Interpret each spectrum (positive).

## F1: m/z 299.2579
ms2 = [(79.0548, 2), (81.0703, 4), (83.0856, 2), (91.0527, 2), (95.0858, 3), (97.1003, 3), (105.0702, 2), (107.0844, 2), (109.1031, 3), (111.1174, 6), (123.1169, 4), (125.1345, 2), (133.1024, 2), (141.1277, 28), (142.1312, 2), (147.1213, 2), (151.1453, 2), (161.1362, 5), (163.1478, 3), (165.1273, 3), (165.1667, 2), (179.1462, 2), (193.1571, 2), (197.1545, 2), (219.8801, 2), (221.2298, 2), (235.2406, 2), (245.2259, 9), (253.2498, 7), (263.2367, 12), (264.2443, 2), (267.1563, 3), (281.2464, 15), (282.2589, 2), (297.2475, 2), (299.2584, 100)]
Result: Composition C18H35O3+; not identified further. It comes off at 506 s.
Assigned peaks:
- 79.0548: C6H7+
- 81.0703: C6H9+
- 83.0856: C6H11+
- 95.0858: C7H11+
- 97.1003: C7H13+
- 105.0702: C8H9+
- 107.0844: C8H11+
- 111.1174: C8H15+
- 123.1169: C9H15+
- 133.1024: C10H13+
- 141.1277: C9H17O+
- 163.1478: C12H19+
- 197.1545: C12H21O2+
- 235.2406: C17H31+ (loss of CH2O2 + H2O)
- 245.2259: C18H29+ (loss of 3 H2O)
- 263.2367: C18H31O+ (loss of 2 H2O)
- 281.2464: C18H33O2+ (loss of H2O)
- 299.2584: C18H35O3+ (precursor)

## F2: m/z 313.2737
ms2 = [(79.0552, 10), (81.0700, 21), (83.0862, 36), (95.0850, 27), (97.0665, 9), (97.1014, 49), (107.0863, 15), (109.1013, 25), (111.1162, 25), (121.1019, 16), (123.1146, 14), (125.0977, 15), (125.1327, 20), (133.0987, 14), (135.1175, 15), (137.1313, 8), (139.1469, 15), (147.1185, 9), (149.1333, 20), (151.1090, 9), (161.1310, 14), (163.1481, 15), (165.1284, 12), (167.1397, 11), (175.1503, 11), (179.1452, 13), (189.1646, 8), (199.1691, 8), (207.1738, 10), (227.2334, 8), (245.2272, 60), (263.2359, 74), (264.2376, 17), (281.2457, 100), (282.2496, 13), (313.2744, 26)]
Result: Composition C19H37O3+; not identified further. It comes off at 529 s.
Assigned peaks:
- 79.0552: C6H7+
- 81.0700: C6H9+
- 83.0862: C6H11+
- 95.0850: C7H11+
- 97.1014: C7H13+
- 107.0863: C8H11+
- 109.1013: C8H13+
- 111.1162: C8H15+
- 121.1019: C9H13+
- 125.1327: C9H17+
- 135.1175: C10H15+
- 137.1313: C10H17+
- 139.1469: C10H19+
- 149.1333: C11H17+
- 163.1481: C12H19+
- 165.1284: C11H17O+
- 199.1691: C12H23O2+
- 245.2272: C18H29+ (loss of CH8O3)
- 263.2359: C18H31O+ (loss of CH6O2)
- 281.2457: C18H33O2+ (loss of CH4O)
- 313.2744: C19H37O3+ (precursor)

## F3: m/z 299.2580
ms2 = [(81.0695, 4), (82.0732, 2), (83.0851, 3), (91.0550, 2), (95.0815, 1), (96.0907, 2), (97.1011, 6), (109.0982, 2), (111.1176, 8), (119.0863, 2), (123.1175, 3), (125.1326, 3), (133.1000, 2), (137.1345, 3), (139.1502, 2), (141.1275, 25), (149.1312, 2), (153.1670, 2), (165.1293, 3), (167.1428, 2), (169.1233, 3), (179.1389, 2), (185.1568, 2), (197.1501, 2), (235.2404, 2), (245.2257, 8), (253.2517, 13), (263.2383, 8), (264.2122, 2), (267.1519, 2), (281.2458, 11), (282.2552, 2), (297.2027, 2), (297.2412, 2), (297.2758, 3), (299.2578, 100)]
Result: Composition C18H35O3+; not identified further. It comes off at 507 s.
Assigned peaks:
- 81.0695: C6H9+
- 83.0851: C6H11+
- 91.0550: C7H7+
- 97.1011: C7H13+
- 111.1176: C8H15+
- 119.0863: C9H11+
- 123.1175: C9H15+
- 125.1326: C9H17+
- 133.1000: C10H13+
- 141.1275: C9H17O+
- 167.1428: C11H19O+
- 169.1233: C10H17O2+
- 235.2404: C17H31+ (loss of CH2O2 + H2O)
- 245.2257: C18H29+ (loss of 3 H2O)
- 253.2517: C17H33O+ (loss of CH2O2)
- 263.2383: C18H31O+ (loss of 2 H2O)
- 281.2458: C18H33O2+ (loss of H2O)
- 299.2578: C18H35O3+ (precursor)

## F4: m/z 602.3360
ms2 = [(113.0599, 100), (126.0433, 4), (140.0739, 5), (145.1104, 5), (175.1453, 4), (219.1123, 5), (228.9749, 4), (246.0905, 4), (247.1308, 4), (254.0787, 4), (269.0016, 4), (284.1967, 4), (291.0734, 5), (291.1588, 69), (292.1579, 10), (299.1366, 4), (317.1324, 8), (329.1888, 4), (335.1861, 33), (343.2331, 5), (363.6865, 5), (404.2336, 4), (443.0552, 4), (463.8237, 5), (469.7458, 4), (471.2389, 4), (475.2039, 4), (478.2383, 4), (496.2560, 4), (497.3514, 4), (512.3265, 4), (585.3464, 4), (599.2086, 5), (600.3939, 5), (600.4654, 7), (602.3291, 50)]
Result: Not annotated. It comes off at 526 s.

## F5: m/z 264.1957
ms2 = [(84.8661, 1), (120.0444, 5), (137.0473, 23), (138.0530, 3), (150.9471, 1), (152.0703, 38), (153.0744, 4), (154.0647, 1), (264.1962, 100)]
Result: C16H26NO2+; most likely C16H25NO2 as [M+H]+. No structure assigned. Likely class: Benzene and substituted derivatives. It comes off at 502 s.
Assigned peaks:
- 120.0444: C7H6NO+
- 152.0703: C8H10NO2+
- 264.1962: C16H26NO2+ (precursor)
Candidates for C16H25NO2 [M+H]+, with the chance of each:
- 2-ethylhexyl 4-(methylamino)benzoate, CCCCC(CC)COC(=O)c1ccc(NC)cc1: 0.30
- octan-2-yl 4-(methylamino)benzoate, CCCCCCC(C)OC(=O)c1ccc(NC)cc1: 0.08
- not listed: 0.62

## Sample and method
Sample origin: Mus musculus
Instrument: maXis
Material: cecum
Treatment: Streptococcus with PIC
Dataset: CalTech murine model autism study
